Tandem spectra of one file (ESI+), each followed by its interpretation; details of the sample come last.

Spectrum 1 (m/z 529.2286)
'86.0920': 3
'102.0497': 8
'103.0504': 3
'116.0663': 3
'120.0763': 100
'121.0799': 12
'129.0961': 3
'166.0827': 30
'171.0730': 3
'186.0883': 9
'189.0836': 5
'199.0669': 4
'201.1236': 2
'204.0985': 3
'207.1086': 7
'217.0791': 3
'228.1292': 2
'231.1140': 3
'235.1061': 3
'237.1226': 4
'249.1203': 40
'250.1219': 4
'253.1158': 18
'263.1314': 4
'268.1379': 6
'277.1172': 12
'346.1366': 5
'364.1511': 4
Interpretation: Ion C26H33N4O8+, likely [M+H]+ of C26H32N4O8; structure open. Class: Polypeptides. (p = 0.98). Observed at 3.4 min.
Peak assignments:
120.0763: C3H10N3O2+
166.0827: C4H12N3O4+
207.1086: C6H15N4O4+
268.1379: C10H22NO7+
277.1172: C14H17N2O4+
Ranked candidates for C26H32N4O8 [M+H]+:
NC(Cc1ccccc1)C(=O)NC(CCC(=O)O)C(=O)NC(CO)C(=O)NC(Cc1ccccc1)C(=O)O (in silico), p=0.22
not listed, p=0.78

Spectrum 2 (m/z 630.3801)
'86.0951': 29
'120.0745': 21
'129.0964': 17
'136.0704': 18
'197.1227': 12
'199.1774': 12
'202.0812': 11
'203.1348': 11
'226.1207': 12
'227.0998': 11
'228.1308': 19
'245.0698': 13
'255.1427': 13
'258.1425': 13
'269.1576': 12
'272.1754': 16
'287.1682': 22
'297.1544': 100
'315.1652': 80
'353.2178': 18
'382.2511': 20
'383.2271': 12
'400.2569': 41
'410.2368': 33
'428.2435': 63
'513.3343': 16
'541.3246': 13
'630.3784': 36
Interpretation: Ion C28H52N7O9+, likely [M+H]+ of C28H51N7O9; structure open. (p = 0.92). Observed at 3.5 min.
Peak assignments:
86.0951: C5H12N+
136.0704: C3H10N3O3+
228.1308: C5H18N5O5+
245.0698: C16H9N2O+
272.1754: C16H22N3O+
382.2511: C16H36N3O7+
400.2569: C18H34N5O5+
541.3246: C26H45N4O8+ (C2H7N3O lost)
630.3784: C28H52N7O9+ precursor

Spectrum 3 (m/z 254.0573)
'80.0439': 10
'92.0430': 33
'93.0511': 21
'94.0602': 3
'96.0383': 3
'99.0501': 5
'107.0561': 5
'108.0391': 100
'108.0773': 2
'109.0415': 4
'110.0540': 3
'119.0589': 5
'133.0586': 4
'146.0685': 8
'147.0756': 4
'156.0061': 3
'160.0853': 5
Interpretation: Ion C10H12N3O3S+, likely [M+H]+ of C10H11N3O3S; structure open. (p = 0.96). Observed at 3.7 min.
Peak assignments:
119.0589: C7H7N2+
160.0853: C9H10N3+ (CH2O3S lost)

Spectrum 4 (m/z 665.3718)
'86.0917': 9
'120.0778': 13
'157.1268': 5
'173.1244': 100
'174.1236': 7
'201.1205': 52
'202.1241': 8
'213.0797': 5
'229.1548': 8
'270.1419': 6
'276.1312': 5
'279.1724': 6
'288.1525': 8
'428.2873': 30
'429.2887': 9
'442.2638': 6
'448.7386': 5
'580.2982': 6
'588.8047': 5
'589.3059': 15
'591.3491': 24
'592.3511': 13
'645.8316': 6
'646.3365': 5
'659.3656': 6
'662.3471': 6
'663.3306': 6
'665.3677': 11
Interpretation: Best formula C38H45FN8O2 as [M+H]+; not identified further. Observed at 4.5 min.
Peak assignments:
120.0778: C3H10N3O2+
174.1236: C7H16N3O2+
213.0797: C8H10FN4O2+
229.1548: C9H18FN6+
288.1525: C16H19FN3O+
592.3511: C36H43FN7+ (C2H3NO2 lost)
665.3677: C38H46FN8O2+ precursor

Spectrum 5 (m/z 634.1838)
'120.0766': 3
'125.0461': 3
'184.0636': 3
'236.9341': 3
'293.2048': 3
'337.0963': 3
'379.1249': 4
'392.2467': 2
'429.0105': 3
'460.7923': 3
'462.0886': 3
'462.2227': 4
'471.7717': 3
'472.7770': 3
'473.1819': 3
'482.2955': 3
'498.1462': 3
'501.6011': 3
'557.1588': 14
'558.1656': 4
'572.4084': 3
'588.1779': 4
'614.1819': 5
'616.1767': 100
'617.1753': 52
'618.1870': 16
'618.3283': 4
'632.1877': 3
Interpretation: Ion C26H31F3N3O12+; neutral C26H30F3N3O12, RDBE 12; structure open. Observed at 6.4 min.
Peak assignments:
558.1656: C24H27F3N3O9+ (C2H4O3 lost)
614.1819: C26H30F2N3O12+ (HF lost)
616.1767: C26H29F3N3O11+ (H2O lost)

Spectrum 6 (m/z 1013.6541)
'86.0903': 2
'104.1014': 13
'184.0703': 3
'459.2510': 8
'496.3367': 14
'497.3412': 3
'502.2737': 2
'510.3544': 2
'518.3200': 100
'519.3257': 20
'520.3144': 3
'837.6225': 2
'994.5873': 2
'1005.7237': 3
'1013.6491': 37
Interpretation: The ion is C48H100N2NaO14P2+. (p = 0.99). Observed at 6.7 min.

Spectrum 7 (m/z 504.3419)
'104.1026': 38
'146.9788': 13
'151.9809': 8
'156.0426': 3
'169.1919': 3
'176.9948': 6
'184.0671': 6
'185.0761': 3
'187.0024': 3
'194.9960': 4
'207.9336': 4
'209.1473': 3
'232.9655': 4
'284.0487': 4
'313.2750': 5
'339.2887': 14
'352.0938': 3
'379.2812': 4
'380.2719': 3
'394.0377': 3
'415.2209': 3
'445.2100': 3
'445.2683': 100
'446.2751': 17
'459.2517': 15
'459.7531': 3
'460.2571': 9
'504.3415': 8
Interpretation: Ion C24H52NNaO6P+, likely [M+Na]+ of C24H52NO6P; structure open. This ion alone may not settle the call. (p = 0.91). Observed at 6.9 min.
Peak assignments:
445.2683: C21H43NaO6P+ (C3H9N lost)
504.3415: C24H52NNaO6P+ precursor

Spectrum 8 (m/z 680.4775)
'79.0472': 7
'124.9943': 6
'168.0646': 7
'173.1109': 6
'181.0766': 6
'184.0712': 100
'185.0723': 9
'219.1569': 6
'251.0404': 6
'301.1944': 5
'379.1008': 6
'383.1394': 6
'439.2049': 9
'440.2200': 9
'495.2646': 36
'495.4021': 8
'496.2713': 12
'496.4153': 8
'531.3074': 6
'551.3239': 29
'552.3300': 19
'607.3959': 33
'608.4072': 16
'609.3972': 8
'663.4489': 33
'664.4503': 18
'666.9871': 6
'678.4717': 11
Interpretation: The ion is C42H67NO4P+. (p = 0.91). Observed at 8.5 min.
Peak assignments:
383.1394: C22H24O4P+
439.2049: C26H32O4P+
495.2646: C30H40O4P+
551.3239: C34H48O4P+
663.4489: C42H64O4P+ (NH3 lost)
664.4503: C41H63NO4P+ (CH4 lost)

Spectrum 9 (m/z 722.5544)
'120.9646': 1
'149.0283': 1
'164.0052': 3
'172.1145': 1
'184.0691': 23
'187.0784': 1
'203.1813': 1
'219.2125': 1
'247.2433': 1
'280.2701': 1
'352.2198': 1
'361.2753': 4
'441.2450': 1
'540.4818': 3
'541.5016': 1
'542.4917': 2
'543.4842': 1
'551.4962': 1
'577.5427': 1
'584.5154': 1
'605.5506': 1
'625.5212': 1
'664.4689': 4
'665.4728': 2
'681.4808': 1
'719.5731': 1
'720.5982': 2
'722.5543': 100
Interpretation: The ion is C40H77NNaO8+. This ion alone may not settle the call. (p = 0.98). Observed at 11.0 min.
Peak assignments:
247.2433: C18H31+
441.2450: C21H38NaO8+
542.4917: C34H65NNaO2+
551.4962: C33H68NaO4+
664.4689: C36H67NNaO8+ (C4H10 lost)
722.5543: C40H77NNaO8+ precursor

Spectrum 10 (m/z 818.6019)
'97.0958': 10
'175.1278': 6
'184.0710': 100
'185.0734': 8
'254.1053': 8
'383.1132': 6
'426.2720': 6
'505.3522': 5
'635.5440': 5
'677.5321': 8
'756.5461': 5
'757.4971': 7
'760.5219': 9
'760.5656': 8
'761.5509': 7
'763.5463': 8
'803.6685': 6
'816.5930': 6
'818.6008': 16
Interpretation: Lipid: PC O-40:7 (C48H84NO7P, [M+H]+). Observed at 11.3 min.
Peak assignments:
760.5219: C44H75NO7P+ (C4H10 lost)
760.5656: C45H79NO6P+ (C3H6O lost)
761.5509: C45H78O7P+ (C3H7N lost)
818.6008: C48H85NO7P+ precursor

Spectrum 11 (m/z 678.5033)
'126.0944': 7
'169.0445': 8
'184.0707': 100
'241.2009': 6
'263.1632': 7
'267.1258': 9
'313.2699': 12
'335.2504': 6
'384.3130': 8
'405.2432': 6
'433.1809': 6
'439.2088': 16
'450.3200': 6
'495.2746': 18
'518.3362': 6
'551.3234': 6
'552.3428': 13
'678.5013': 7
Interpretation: Lipid: PC 28:0 (C36H72NO8P, [M+H]+). Observed at 13.1 min.
Peak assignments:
263.1632: C16H23O3+
678.5013: C36H73NO8P+ precursor

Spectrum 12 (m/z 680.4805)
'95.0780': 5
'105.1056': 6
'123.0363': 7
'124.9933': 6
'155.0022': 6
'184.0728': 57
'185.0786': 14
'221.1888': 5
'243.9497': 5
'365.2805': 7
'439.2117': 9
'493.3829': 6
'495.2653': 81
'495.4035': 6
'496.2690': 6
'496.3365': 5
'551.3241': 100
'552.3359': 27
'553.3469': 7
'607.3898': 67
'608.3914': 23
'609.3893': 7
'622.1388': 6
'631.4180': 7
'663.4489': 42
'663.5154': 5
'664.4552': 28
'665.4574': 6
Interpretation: The ion is C42H67NO4P+. (p = 0.91). Observed at 13.2 min.
Peak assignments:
221.1888: C15H25O+
495.2653: C30H40O4P+
551.3241: C34H48O4P+
553.3469: C34H50O4P+
607.3898: C38H56O4P+ (C4H11N lost)
663.4489: C42H64O4P+ (NH3 lost)

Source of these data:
Source: Homo sapiens
MS platform: maXis
Method: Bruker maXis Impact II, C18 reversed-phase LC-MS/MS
Clinical group: cystic fibrosis
Extract: ethyl acetate and methanol
Material: sputum
Study: Longitudinal CF Sputum Samples
Keywords: Cystic Fibrosis
